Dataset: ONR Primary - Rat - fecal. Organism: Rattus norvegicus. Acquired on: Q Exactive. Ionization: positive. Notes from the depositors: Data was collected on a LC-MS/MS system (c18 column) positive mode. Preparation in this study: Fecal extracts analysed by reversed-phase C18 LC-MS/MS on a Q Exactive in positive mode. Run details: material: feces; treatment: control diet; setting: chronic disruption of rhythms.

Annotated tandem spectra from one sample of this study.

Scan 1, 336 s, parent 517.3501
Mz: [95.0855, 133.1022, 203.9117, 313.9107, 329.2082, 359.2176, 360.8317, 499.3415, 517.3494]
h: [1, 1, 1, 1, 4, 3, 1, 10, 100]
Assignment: C29H50NaO6+; most likely C29H50O6 as [M+Na]+. No structure assigned. Likely class: Steroids and steroid derivatives.
Fragment ions: 517.3494 C29H50NaO6+ precursor; 499.3415 C29H48NaO5+; 329.2082 C19H30NaO3+; 133.1022 C10H13+; 95.0855 C7H11+
Candidates for C29H50O6 [M+Na]+, with the chance of each: 28-homobrassinolide, CCC(C(C)C)C(O)C(O)C(C)C1CCC2C3COC(=O)C4CC(O)C(O)CC4(C)C3CCC12C: 0.12; other: 0.88

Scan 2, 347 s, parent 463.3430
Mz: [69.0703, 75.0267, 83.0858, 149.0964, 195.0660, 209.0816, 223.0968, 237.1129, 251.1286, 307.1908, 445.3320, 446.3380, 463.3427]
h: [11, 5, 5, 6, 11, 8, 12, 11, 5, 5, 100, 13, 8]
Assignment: Best ion formula, uncertain: C28H47O5+.
Fragment ions: 463.3427 C28H47O5+ precursor; 445.3320 C28H45O4+; 307.1908 C18H27O4+; 251.1286 C14H19O4+; 237.1129 C13H17O4+; 223.0968 C12H15O4+; 209.0816 C11H13O4+; 195.0660 C10H11O4+; 149.0964 C10H13O+; 83.0858 C6H11+; 69.0703 C5H9+

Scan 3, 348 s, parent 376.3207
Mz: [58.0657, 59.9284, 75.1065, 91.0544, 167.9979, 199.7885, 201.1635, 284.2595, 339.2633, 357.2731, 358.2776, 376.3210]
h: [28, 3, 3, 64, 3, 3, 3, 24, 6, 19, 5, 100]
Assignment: C24H42NO2+; most likely C24H42NO2 as [M]+. No structure assigned. Likely class: Benzene and substituted derivatives.
Fragment ions: 376.3210 C24H42NO2+ precursor; 284.2595 C17H34NO2+; 201.1635 C15H21+; 91.0544 C7H7+; 58.0657 C3H8N+
Candidates for C24H42NO2 [M]+, with the chance of each: C[N+](C)(CCCCCCCCCCCCCCC(=O)O)Cc1ccccc1 (in silico): 0.18; other: 0.82
